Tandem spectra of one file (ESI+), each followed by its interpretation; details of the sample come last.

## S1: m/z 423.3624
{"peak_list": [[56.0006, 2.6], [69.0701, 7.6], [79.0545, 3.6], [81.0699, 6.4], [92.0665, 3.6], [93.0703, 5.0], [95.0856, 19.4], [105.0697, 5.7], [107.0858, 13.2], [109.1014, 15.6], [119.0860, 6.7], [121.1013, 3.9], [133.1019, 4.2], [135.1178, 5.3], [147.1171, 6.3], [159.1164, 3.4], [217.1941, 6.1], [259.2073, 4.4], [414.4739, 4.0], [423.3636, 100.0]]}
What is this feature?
Ion formula C30H47O+; adduct and structure open. Observed at 1225 s.
Peaks:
  423.3636 = C30H47O+ precursor
  159.1164 = C12H15+
  147.1171 = C11H15+
  135.1178 = C10H15+
  133.1019 = C10H13+
  121.1013 = C9H13+
  119.0860 = C9H11+
  109.1014 = C8H13+
  107.0858 = C8H11+
  105.0697 = C8H9+
  95.0856 = C7H11+
  93.0703 = C7H9+
  81.0699 = C6H9+
  79.0545 = C6H7+
  69.0701 = C5H9+

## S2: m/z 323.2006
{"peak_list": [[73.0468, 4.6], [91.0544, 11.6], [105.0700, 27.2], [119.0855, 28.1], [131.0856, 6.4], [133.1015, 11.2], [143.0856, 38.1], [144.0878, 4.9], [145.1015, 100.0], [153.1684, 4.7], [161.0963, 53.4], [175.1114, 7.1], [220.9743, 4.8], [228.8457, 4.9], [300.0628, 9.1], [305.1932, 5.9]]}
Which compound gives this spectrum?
Ion formula C22H27O2+; adduct and structure open. Observed at 1119 s.
Peaks:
  175.1114 = C12H15O+
  161.0963 = C11H13O+
  145.1015 = C11H13+
  143.0856 = C11H11+
  133.1015 = C10H13+
  131.0856 = C10H11+
  119.0855 = C9H11+
  105.0700 = C8H9+
  91.0544 = C7H7+

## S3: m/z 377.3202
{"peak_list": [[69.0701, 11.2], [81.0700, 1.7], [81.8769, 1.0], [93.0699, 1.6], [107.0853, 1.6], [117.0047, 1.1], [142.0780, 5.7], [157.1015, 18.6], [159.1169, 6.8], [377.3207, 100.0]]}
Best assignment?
Ion formula probably C28H41+. Observed at 1230 s.
Peaks:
  377.3207 = C28H41+ precursor
  159.1169 = C12H15+
  157.1015 = C12H13+
  142.0780 = C11H10+•
  107.0853 = C8H11+
  93.0699 = C7H9+
  81.0700 = C6H9+
  69.0701 = C5H9+

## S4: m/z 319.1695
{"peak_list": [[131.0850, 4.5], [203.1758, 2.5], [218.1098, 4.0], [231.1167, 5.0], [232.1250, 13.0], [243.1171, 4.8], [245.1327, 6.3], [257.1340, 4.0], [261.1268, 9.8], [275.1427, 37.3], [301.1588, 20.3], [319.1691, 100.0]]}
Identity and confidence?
Ion formula probably C22H23O2+. Observed at 1071 s.
Peaks:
  319.1691 = C22H23O2+ precursor
  301.1588 = C22H21O+
  275.1427 = C20H19O+
  261.1268 = C19H17O+
  245.1327 = C19H17+
  243.1171 = C19H15+
  232.1250 = C18H16+•
  231.1167 = C18H15+
  218.1098 = C17H14+•
  131.0850 = C10H11+

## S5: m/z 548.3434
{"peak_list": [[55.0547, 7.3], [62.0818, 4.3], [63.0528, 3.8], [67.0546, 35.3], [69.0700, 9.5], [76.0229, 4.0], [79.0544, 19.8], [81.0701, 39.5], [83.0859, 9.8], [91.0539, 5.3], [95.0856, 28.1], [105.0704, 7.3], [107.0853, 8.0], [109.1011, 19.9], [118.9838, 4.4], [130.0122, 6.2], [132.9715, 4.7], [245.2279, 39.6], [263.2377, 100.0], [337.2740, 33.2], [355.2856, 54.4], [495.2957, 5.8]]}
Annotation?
Likely formula C27H46O10 ([M+NH4]+, ion C27H50NO10+). Observed at 1105 s.
Structure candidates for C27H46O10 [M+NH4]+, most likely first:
  CCCCCC=CCC=CCCCCCCCC(=O)OCC(O)COC1OC(C(=O)O)C(O)C(O)C1O (0.26)
  not listed (0.74)
Peaks:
  495.2957 = C27H43O8+
  355.2856 = C21H39O4+
  337.2740 = C21H37O3+
  263.2377 = C18H31O+
  109.1011 = C8H13+
  107.0853 = C8H11+
  105.0704 = C8H9+
  95.0856 = C7H11+
  91.0539 = C7H7+
  83.0859 = C6H11+
  81.0701 = C6H9+
  79.0544 = C6H7+
  69.0700 = C5H9+
  67.0546 = C5H7+
  55.0547 = C4H7+

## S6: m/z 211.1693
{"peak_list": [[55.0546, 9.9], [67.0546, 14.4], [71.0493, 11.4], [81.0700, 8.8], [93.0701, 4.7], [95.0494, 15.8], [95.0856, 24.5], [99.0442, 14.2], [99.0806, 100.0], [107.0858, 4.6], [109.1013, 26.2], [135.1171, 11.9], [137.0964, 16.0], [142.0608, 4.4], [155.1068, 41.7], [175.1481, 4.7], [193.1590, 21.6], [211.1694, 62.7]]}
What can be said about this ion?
Ion formula C13H23O2+; adduct and structure open. Observed at 942 s.
Peaks:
  211.1694 = C13H23O2+ precursor
  193.1590 = C13H21O+
  175.1481 = C13H19+
  155.1068 = C9H15O2+
  137.0964 = C9H13O+
  135.1171 = C10H15+
  109.1013 = C8H13+
  107.0858 = C8H11+
  99.0806 = C6H11O+
  99.0442 = C5H7O2+
  95.0856 = C7H11+
  95.0494 = C6H7O+
  93.0701 = C7H9+
  81.0700 = C6H9+
  71.0493 = C4H7O+
  67.0546 = C5H7+
  55.0546 = C4H7+

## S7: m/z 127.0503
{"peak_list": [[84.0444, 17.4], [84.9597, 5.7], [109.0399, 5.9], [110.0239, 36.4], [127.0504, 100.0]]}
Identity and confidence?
Likely formula C5H6N2O2 ([M+H]+, ion C5H7N2O2+). Class: Diazines. Observed at 235 s.
Structure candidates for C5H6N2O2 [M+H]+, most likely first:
  Thymine, Cc1cnc(O)nc1O (0.21)
  6-methyl-1H-pyrimidine-2,4-dione, Cc1cc(=O)[nH]c(=O)[nH]1 (0.03)
  not listed (0.76)
Peaks:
  127.0504 = C5H7N2O2+ precursor
  110.0239 = C5H4NO2+
  109.0399 = C5H5N2O+
  84.0444 = C4H6NO+

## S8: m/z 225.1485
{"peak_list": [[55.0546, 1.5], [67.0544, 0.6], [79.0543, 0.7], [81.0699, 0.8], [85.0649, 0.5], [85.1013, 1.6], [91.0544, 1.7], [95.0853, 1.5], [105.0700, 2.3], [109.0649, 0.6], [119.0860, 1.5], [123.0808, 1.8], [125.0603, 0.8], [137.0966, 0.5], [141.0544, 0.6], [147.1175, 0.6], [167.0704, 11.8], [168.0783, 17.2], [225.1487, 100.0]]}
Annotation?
Likely formula C13H20O3 ([M+H]+, ion C13H21O3+). Class: Pyrans. Observed at 1060 s.
Structure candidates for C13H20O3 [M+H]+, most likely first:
  CCCCC(C)c1cc(OC)c(C)c(=O)o1 (in silico) (0.07)
  6-butan-2-yl-4-hydroxy-3-(2-methylpropyl)pyran-2-one, CCC(C)c1cc(O)c(CC(C)C)c(=O)o1 (0.06)
  CCCCC(C)c1oc(=O)c(C)c(O)c1C (in silico) (0.04)
  not listed (0.83)
Peaks:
  225.1487 = C13H21O3+ precursor
  168.0783 = C9H12O3+•
  167.0704 = C9H11O3+
  125.0603 = C7H9O2+
  123.0808 = C8H11O+
  119.0860 = C9H11+
  105.0700 = C8H9+
  95.0853 = C7H11+
  91.0544 = C7H7+
  85.1013 = C6H13+
  81.0699 = C6H9+
  55.0546 = C4H7+

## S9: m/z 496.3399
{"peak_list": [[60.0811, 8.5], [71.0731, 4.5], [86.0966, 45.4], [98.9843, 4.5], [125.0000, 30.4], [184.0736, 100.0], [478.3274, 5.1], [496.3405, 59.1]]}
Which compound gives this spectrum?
Ion formula C24H51NO7P+; adduct and structure open. Class: Glycerophospholipids. Observed at 1082 s.
Peaks:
  496.3405 = C24H51NO7P+ precursor
  184.0736 = C5H15NO4P+
  125.0000 = C2H6O4P+
  98.9843 = H4O4P+
  86.0966 = C5H12N+
  60.0811 = C3H10N+

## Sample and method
Sample origin: Camellia sinensis
Acquired on: Thermo Q-Exactive Focus
Preparation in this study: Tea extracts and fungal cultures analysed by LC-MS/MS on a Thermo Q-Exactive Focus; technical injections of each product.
Treatment: Lu-an lan tea
Time: 3 years storage
Material: dark tea leaves
Factory: Guangdong Tea Imp.&Exp. Co. Ltd 1st Factory
Dataset: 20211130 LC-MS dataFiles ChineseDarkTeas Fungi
